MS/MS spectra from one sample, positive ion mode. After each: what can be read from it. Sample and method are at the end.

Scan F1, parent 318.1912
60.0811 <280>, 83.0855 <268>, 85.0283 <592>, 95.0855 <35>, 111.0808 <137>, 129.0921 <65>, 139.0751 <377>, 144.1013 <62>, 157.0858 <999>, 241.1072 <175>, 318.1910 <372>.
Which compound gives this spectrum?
Level 3: CAR 8:1;O2 | C15H27NO6 | [M+H]+. The places of the oxygens and of any double bond are not determined.
Annotated peaks: 318.1910 C15H28NO6+ precursor; 241.1072 C12H17O5+ (C3H11NO lost); 157.0858 C8H13O3+; 144.1013 C7H14NO2+; 139.0751 C8H11O2+; 111.0808 C7H11O+; 85.0283 C4H5O2+; 83.0855 C6H11+; 60.0811 C3H10N+

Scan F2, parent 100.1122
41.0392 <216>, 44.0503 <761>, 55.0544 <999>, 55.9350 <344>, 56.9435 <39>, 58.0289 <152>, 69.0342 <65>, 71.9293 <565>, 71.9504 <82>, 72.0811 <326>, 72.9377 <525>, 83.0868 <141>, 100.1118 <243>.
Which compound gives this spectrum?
C6H14N+; most likely C6H13N as [M+H]+. No structure assigned. Estimated probability 0.97.
Annotated peaks: 100.1118 C6H14N+ precursor; 72.0811 C4H10N+ (C2H4 lost); 55.0544 C4H7+ (C2H7N lost); 44.0503 C2H6N+ (C4H8 lost); 41.0392 C3H5+ (C3H9N lost)
Ranked candidates for C6H13N [M+H]+: 0.23 CC1CCCCN1; 0.06 4-Methylpiperidine, CC1CCNCC1; 0.05 Hexamethyleneimine, C1CCCNCC1; 0.05 Cyclohexylamine, NC1CCCCC1; 0.61 not listed

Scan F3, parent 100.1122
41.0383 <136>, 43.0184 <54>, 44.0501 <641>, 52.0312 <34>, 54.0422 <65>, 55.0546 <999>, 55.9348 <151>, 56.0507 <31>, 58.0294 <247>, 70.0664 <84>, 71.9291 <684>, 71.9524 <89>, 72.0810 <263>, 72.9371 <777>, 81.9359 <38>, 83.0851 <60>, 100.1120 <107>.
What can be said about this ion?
C6H14N+; most likely C6H13N as [M+H]+. No structure assigned. Estimated probability 0.97.
Annotated peaks: 100.1120 C6H14N+ precursor; 83.0851 C6H11+ (NH3 lost); 72.0810 C4H10N+ (C2H4 lost); 55.0546 C4H7+ (C2H7N lost); 44.0501 C2H6N+ (C4H8 lost); 41.0383 C3H5+ (C3H9N lost)
Ranked candidates for C6H13N [M+H]+: 0.23 CC1CCCCN1; 0.06 4-Methylpiperidine, CC1CCNCC1; 0.05 Hexamethyleneimine, C1CCCNCC1; 0.05 Cyclohexylamine, NC1CCCCC1; 0.61 not listed

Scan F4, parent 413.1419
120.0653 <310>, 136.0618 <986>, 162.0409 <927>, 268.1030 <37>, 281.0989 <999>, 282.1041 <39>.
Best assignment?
Putatively N6-Threonylcarbamoyladenosine (C15H20N6O8, [M+H]+): CC(O)C(NC(=O)Nc1ncnc2c1ncn2C1OC(CO)C(O)C1O)C(=O)O.
Annotated peaks: 281.0989 C10H13N6O4+ from *n1cnc2c(NC(=O)NC(C(=O)O)C(C)O)ncnc21; 162.0409 C6H4N5O+; 136.0618 C5H6N5+ protonated adenine; 120.0653 C4H10NO3+ from *NC(C(=O)O)C(C)O

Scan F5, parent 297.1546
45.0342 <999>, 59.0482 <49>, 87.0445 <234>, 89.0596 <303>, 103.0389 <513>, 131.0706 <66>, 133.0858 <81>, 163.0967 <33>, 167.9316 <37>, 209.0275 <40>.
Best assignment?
C12H25O8+; most likely C12H24O8 as [M+H]+. No structure assigned. Estimated probability 0.97.
Annotated peaks: 133.0858 C6H13O3+; 131.0706 C6H11O3+; 103.0389 C4H7O3+; 89.0596 C4H9O2+; 87.0445 C4H7O2+; 59.0482 C3H7O+; 45.0342 C2H5O+

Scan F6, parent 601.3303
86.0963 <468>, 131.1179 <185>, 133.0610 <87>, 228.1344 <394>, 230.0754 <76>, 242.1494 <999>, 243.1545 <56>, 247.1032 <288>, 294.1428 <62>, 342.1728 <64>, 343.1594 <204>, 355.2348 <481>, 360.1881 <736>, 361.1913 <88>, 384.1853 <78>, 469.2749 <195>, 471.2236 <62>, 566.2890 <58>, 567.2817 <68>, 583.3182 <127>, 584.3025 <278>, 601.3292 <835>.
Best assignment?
C25H45N8O9+; most likely C25H44N8O9 as [M+H]+. No structure assigned. Estimated probability 0.99.
Annotated peaks: 601.3292 C25H45N8O9+ precursor; 584.3025 C25H42N7O9+ (NH3 lost); 583.3182 C25H43N8O8+ (H2O lost); 360.1881 C14H26N5O6+; 355.2348 C19H33NO5+•; 343.1594 C12H21N7O5+•; 342.1728 C9H24N7O7+; 247.1032 C8H15N4O5+; 242.1494 C11H20N3O3+; 228.1344 C10H18N3O3+; 133.0610 C4H9N2O3+; 131.1179 C6H15N2O+; 86.0963 C5H12N+

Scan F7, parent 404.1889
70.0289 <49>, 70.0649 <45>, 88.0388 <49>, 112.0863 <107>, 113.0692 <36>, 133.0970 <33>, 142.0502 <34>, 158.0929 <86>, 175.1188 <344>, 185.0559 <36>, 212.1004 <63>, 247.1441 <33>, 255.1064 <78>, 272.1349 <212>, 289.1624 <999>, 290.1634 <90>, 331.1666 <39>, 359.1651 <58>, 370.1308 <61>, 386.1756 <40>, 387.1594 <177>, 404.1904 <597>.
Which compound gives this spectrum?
C14H26N7O7+; most likely C14H25N7O7 as [M+H]+. No structure assigned. Estimated probability 0.96.
Annotated peaks: 404.1904 C14H26N7O7+ precursor; 289.1624 C10H21N6O4+; 272.1349 C10H18N5O4+; 175.1188 C6H15N4O2+; 158.0929 C6H12N3O2+; 112.0863 C5H10N3+; 88.0388 C3H6NO2+; 70.0649 C4H8N+; 70.0289 C3H4NO+
Ranked candidates for C14H25N7O7 [M+H]+: 0.52 Asp-Asn-Arg, NC(=O)CC(NC(=O)C(N)CC(=O)O)C(=O)NC(CCCN=C(N)N)C(=O)O; 0.48 not listed

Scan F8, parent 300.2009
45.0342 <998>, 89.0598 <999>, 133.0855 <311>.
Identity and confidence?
Best structure, with high confidence: Hexaethylene glycol, OCCOCCOCCOCCOCCOCCO (C12H26O7, [M+NH4]+). Estimated probability 0.91.
Annotated peaks: 133.0855 C6H13O3+ from *CCOCCOCCO; 89.0598 C4H9O2+ from *CCOCCO; 45.0342 C2H5O+
Ranked candidates for C12H26O7 [M+NH4]+: 0.91 Hexaethylene glycol, OCCOCCOCCOCCOCCOCCO; 0.09 not listed

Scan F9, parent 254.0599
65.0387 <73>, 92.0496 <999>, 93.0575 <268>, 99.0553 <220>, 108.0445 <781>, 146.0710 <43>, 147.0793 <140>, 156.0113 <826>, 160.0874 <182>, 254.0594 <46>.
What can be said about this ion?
C10H12N3O3S+; most likely C10H11N3O3S as [M+H]+. No structure assigned. Estimated probability 0.99.
Annotated peaks: 254.0594 C10H12N3O3S+ precursor; 160.0874 C9H10N3+ (CH2O3S lost); 156.0113 C6H6NO2S+ (C4H6N2O lost); 147.0793 C8H9N3+•; 146.0710 C8H8N3+; 108.0445 C6H6NO+; 99.0553 C4H7N2O+; 93.0575 C6H7N+•; 92.0496 C6H6N+; 65.0387 C5H5+

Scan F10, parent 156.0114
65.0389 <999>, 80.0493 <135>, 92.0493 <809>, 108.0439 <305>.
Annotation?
The ion is C6H6NO2S+. Class: Benzene and substituted derivatives. Estimated probability 1.00.
Annotated peaks: 108.0439 C6H6NO+ (OS lost); 92.0493 C6H6N+ (O2S lost); 80.0493 C5H6N+ (CO2S lost); 65.0389 C5H5+ (CHNO2S lost)

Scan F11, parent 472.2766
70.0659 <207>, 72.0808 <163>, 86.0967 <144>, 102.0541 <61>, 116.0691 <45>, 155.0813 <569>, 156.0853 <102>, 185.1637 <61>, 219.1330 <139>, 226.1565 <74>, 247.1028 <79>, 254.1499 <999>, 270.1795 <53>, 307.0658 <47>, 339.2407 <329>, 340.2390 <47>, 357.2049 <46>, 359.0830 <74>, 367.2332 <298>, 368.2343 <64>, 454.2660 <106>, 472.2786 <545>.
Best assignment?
C21H38N5O7+; most likely C21H37N5O7 as [M+H]+. No structure assigned. Estimated probability 0.94.
Annotated peaks: 472.2786 C21H38N5O7+ precursor; 454.2660 C21H36N5O6+ (H2O lost); 367.2332 C18H31N4O4+; 254.1499 C12H20N3O3+; 247.1028 C8H15N4O5+; 219.1330 C9H19N2O4+; 155.0813 C7H11N2O2+; 102.0541 C4H8NO2+; 86.0967 C5H12N+; 72.0808 C4H10N+; 70.0659 C4H8N+
Ranked candidates for C21H37N5O7 [M+H]+: 0.10 CCC(C)C(NC(=O)C(NC(=O)CNC(=O)C1CCCN1)C(C)C)C(=O)NC(CO)C(=O)O (in silico); 0.04 CC(C)CC(NC(=O)C(NC(=O)CNC(=O)C1CCCN1)C(C)C)C(=O)NC(CO)C(=O)O (in silico); 0.86 not listed

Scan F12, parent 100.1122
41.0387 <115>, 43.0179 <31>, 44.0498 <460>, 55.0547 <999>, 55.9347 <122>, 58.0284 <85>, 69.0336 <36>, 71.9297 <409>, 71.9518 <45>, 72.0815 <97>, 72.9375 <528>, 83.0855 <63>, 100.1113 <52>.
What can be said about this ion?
C6H14N+; most likely C6H13N as [M+H]+. No structure assigned. Estimated probability 0.97.
Annotated peaks: 100.1113 C6H14N+ precursor; 83.0855 C6H11+ (NH3 lost); 72.0815 C4H10N+ (C2H4 lost); 55.0547 C4H7+ (C2H7N lost); 44.0498 C2H6N+ (C4H8 lost); 41.0387 C3H5+ (C3H9N lost)
Ranked candidates for C6H13N [M+H]+: 0.23 CC1CCCCN1; 0.06 4-Methylpiperidine, CC1CCNCC1; 0.05 Hexamethyleneimine, C1CCCNCC1; 0.05 Cyclohexylamine, NC1CCCCC1; 0.61 not listed

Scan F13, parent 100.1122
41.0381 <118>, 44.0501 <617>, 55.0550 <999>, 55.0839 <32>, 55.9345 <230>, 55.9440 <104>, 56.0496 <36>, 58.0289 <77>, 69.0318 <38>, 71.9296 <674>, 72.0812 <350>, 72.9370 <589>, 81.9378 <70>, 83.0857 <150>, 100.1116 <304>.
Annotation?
C6H14N+; most likely C6H13N as [M+H]+. No structure assigned. Estimated probability 0.97.
Annotated peaks: 100.1116 C6H14N+ precursor; 83.0857 C6H11+ (NH3 lost); 72.0812 C4H10N+ (C2H4 lost); 55.0550 C4H7+ (C2H7N lost); 44.0501 C2H6N+ (C4H8 lost); 41.0381 C3H5+ (C3H9N lost)
Ranked candidates for C6H13N [M+H]+: 0.23 CC1CCCCN1; 0.06 4-Methylpiperidine, CC1CCNCC1; 0.05 Hexamethyleneimine, C1CCCNCC1; 0.05 Cyclohexylamine, NC1CCCCC1; 0.61 not listed

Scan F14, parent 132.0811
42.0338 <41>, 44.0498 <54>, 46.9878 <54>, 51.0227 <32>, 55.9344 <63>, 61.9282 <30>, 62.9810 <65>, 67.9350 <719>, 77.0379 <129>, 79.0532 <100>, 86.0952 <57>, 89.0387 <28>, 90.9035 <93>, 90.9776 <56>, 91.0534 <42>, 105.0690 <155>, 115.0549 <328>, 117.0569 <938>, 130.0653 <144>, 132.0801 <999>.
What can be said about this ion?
The ion is C9H10N+. Estimated probability 1.00.
Annotated peaks: 132.0801 C9H10N+ precursor; 117.0569 C8H7N+•; 115.0549 C9H7+ (NH3 lost); 105.0690 C8H9+ (HCN lost); 91.0534 C7H7+ (C2H3N lost); 79.0532 C6H7+ (C3H3N lost); 77.0379 C6H5+ (C3H5N lost); 44.0498 C2H6N+ (C7H4 lost); 42.0338 C2H4N+ (C7H6 lost)

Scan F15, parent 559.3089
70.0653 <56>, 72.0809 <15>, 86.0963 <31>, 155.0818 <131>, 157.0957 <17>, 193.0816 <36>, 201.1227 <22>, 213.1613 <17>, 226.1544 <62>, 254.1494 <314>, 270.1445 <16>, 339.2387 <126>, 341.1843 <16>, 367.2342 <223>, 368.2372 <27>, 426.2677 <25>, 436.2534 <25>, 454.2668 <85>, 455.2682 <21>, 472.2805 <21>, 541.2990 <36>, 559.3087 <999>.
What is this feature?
C24H43N6O9+; most likely C24H42N6O9 as [M+H]+. No structure assigned. Estimated probability 0.94.
Annotated peaks: 559.3087 C24H43N6O9+ precursor; 541.2990 C24H41N6O8+ (H2O lost); 436.2534 C20H38NO9+; 367.2342 C18H31N4O4+; 339.2387 C17H31N4O3+; 270.1445 C12H20N3O4+; 254.1494 C12H20N3O3+; 226.1544 C11H20N3O2+; 201.1227 C9H17N2O3+; 193.0816 C6H13N2O5+; 155.0818 C7H11N2O2+; 86.0963 C5H12N+; 72.0809 C4H10N+; 70.0653 C4H8N+
Ranked candidates for C24H42N6O9 [M+H]+: 0.23 CC(C)CC(NC(=O)C(NC(=O)CNC(=O)C1CCCN1)C(C)C)C(=O)NC(CO)C(=O)NC(CO)C(=O)O; 0.04 CCC(C)C(NC(=O)C(NC(=O)CNC(=O)C1CCCN1)C(C)C)C(=O)NC(CO)C(=O)NC(CO)C(=O)O (in silico); 0.73 not listed

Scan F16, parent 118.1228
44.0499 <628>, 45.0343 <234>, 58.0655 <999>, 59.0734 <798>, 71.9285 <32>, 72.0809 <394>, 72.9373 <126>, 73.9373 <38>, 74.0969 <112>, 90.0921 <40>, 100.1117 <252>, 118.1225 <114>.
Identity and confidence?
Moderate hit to N,N-Diethylethanolamine, CCN(CC)CCO; C6H15NO as [M+H]+. The formula is firmer than the structure.
Annotated peaks: 118.1225 C6H16NO+ precursor; 100.1117 C6H14N+ (H2O lost); 74.0969 C4H12N+ (C2H4O lost); 72.0809 C4H10N+ (C2H6O lost); 58.0655 C3H8N+ (C3H8O lost); 45.0343 C2H5O+ (C4H11N lost); 44.0499 C2H6N+ (C4H10O lost)

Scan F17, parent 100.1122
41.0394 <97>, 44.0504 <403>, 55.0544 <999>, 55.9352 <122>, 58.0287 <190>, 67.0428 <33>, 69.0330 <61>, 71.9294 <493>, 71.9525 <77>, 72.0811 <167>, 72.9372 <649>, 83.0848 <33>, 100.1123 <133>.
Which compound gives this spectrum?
C6H14N+; most likely C6H13N as [M+H]+. No structure assigned. Estimated probability 0.97.
Annotated peaks: 100.1123 C6H14N+ precursor; 72.0811 C4H10N+ (C2H4 lost); 55.0544 C4H7+ (C2H7N lost); 44.0504 C2H6N+ (C4H8 lost); 41.0394 C3H5+ (C3H9N lost)
Ranked candidates for C6H13N [M+H]+: 0.23 CC1CCCCN1; 0.06 4-Methylpiperidine, CC1CCNCC1; 0.05 Hexamethyleneimine, C1CCCNCC1; 0.05 Cyclohexylamine, NC1CCCCC1; 0.61 not listed

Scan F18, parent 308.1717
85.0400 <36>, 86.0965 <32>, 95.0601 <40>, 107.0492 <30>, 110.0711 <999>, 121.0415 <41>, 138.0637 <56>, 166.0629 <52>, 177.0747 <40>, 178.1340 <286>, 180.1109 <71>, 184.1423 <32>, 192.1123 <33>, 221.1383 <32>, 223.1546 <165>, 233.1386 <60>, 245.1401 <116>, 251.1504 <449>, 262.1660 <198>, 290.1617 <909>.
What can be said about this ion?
C14H22N5O3+; most likely C14H21N5O3 as [M+H]+. No structure assigned. Estimated probability 0.93.
Annotated peaks: 290.1617 C14H20N5O2+ (H2O lost); 262.1660 C13H20N5O+ (CH2O2 lost); 251.1504 C12H19N4O2+ (C2H3NO lost); 245.1401 C13H17N4O+ (CH5NO2 lost); 233.1386 C12H17N4O+ (C2H5NO2 lost); 223.1546 C11H19N4O+ (C3H3NO2 lost); 178.1340 C10H16N3+; 110.0711 C5H8N3+; 95.0601 C5H7N2+
Ranked candidates for C14H21N5O3 [M+H]+: 0.11 CC(C)CC1NC(=O)CNC(=O)C(Cc2cnc[nH]2)NC1=O (in silico); 0.09 CC(C)CC1NC(=O)C(Cc2cnc[nH]2)NC(=O)CNC1=O (in silico); 0.80 not listed

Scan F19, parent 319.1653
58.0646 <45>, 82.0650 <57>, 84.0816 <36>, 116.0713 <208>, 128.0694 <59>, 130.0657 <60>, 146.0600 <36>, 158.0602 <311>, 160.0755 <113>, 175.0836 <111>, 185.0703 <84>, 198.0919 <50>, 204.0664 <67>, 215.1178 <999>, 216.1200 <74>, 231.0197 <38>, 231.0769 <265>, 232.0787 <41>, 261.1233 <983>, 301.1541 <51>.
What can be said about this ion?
C17H23N2O4+; most likely C17H22N2O4 as [M+H]+. No structure assigned. Estimated probability 0.76.
Annotated peaks: 301.1541 C17H21N2O3+ (H2O lost); 261.1233 C14H17N2O3+ (C3H6O lost); 231.0769 C12H11N2O3+ (C5H12O lost); 215.1178 C13H15N2O+; 204.0664 C11H10NO3+; 198.0919 C13H12NO+; 185.0703 C11H9N2O+; 160.0755 C10H10NO+; 158.0602 C10H8NO+; 130.0657 C9H8N+; 116.0713 C5H10NO2+; 82.0650 C5H8N+; 58.0646 C3H8N+

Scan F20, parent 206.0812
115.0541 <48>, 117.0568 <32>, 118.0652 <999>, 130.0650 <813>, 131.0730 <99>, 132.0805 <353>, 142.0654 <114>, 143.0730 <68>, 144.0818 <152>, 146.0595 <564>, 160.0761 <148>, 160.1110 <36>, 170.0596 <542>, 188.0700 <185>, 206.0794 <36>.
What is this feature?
Level 2: Indolelactic acid | C11H11NO3 | [M+H]+ | O=C(O)C(O)Cc1c[nH]c2ccccc12.
Annotated peaks: 206.0794 C11H12NO3+ precursor; 188.0700 C11H10NO2+ (H2O lost); 170.0596 C11H8NO+ (2 H2O lost); 160.0761 C10H10NO+ (CH2O2 lost); 146.0595 C9H8NO+ (C2H4O2 lost); 142.0654 C10H8N+ (CH2O2 + H2O lost); 132.0805 C9H10N+ from *Cc1c[nH]c2ccccc12; 130.0650 C9H8N+ indolylmethyl (quinolinium); 118.0652 C8H8N+ from *c1c[nH]c2ccccc12; 115.0541 C9H7+ (C2H5NO3 lost)

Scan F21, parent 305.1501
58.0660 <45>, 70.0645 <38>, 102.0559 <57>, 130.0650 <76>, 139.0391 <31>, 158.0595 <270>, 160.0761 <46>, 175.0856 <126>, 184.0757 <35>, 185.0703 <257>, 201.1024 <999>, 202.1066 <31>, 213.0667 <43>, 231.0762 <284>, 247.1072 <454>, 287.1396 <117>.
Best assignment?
C16H21N2O4+; most likely C16H20N2O4 as [M+H]+. No structure assigned. Estimated probability 0.85.
Annotated peaks: 287.1396 C16H19N2O3+ (H2O lost); 247.1072 C13H15N2O3+ (C3H6O lost); 231.0762 C12H11N2O3+ (C4H10O lost); 201.1024 C12H13N2O+; 185.0703 C11H9N2O+; 175.0856 C10H11N2O+; 160.0761 C10H10NO+; 158.0595 C10H8NO+; 130.0650 C9H8N+; 58.0660 C3H8N+

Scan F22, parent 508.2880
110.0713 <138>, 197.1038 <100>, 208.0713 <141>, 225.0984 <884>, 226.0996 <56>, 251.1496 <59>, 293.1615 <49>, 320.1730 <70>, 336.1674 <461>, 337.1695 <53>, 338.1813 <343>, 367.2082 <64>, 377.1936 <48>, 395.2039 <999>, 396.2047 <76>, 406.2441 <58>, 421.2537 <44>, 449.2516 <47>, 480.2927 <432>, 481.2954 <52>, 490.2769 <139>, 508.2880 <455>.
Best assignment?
C23H38N7O6+; most likely C23H37N7O6 as [M+H]+. No structure assigned. Estimated probability 0.98.
Annotated peaks: 508.2880 C23H38N7O6+ precursor; 490.2769 C23H36N7O5+ (H2O lost); 480.2927 C22H38N7O5+ (CO lost); 406.2441 C20H32N5O4+; 395.2039 C17H27N6O5+; 377.1936 C17H25N6O4+; 367.2082 C16H27N6O4+; 338.1813 C15H24N5O4+; 293.1615 C14H21N4O3+; 225.0984 C9H13N4O3+; 208.0713 C9H10N3O3+; 197.1038 C8H13N4O2+; 110.0713 C5H8N3+

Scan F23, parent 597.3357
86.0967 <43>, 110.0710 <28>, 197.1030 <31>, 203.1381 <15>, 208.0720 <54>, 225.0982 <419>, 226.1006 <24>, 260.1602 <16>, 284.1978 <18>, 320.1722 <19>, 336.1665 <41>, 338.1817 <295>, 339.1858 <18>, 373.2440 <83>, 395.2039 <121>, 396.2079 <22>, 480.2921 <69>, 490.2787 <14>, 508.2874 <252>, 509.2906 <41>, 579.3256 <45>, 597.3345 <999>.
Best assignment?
C26H45N8O8+; most likely C26H44N8O8 as [M+H]+. No structure assigned. Estimated probability 0.91.
Annotated peaks: 597.3345 C26H45N8O8+ precursor; 579.3256 C26H43N8O7+ (H2O lost); 508.2874 C23H38N7O6+ (C3H7NO2 lost); 480.2921 C22H38N7O5+; 395.2039 C17H27N6O5+; 373.2440 C17H33N4O5+; 336.1665 C15H22N5O4+; 320.1722 C15H22N5O3+; 225.0982 C9H13N4O3+; 208.0720 C9H10N3O3+; 197.1030 C8H13N4O2+; 110.0710 C5H8N3+; 86.0967 C5H12N+

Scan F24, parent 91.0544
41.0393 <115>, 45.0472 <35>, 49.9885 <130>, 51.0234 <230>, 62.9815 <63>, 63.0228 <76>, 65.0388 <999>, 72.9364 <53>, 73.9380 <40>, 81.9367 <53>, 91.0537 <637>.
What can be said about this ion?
The ion is C7H7+. Estimated probability 0.99.
Annotated peaks: 91.0537 C7H7+ precursor; 65.0388 C5H5+ (C2H2 lost); 63.0228 C5H3+ (C2H4 lost); 51.0234 C4H3+ (C3H4 lost); 41.0393 C3H5+ (C4H2 lost)

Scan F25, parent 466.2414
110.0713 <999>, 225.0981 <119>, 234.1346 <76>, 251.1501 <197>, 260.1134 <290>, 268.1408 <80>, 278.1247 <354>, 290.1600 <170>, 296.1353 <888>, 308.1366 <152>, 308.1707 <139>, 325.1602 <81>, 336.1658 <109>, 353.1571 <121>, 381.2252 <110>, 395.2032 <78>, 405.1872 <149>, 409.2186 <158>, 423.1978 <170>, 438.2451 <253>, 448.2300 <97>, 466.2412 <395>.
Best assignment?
C20H32N7O6+; most likely C20H31N7O6 as [M+H]+. No structure assigned. Estimated probability 0.96.
Annotated peaks: 466.2412 C20H32N7O6+ precursor; 448.2300 C20H30N7O5+ (H2O lost); 438.2451 C19H32N7O5+ (CO lost); 423.1978 C18H27N6O6+ (C2H5N lost); 409.2186 C18H29N6O5+ (C2H3NO lost); 405.1872 C18H25N6O5+ (C2H7NO lost); 395.2032 C17H27N6O5+ (C3H5NO lost); 353.1571 C14H21N6O5+; 336.1658 C15H22N5O4+; 308.1707 C14H22N5O3+; 308.1366 C15H20N2O5+•; 296.1353 C12H18N5O4+; 278.1247 C12H16N5O3+; 268.1408 C11H18N5O3+; 251.1501 C12H19N4O2+; 234.1346 C11H16N5O+; 225.0981 C9H13N4O3+; 110.0713 C5H8N3+

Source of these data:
Organism: Homo sapiens
MS platform: 6545 Q-TOF LC/MS
Sample metadata: dose: 50 uL injection
Title: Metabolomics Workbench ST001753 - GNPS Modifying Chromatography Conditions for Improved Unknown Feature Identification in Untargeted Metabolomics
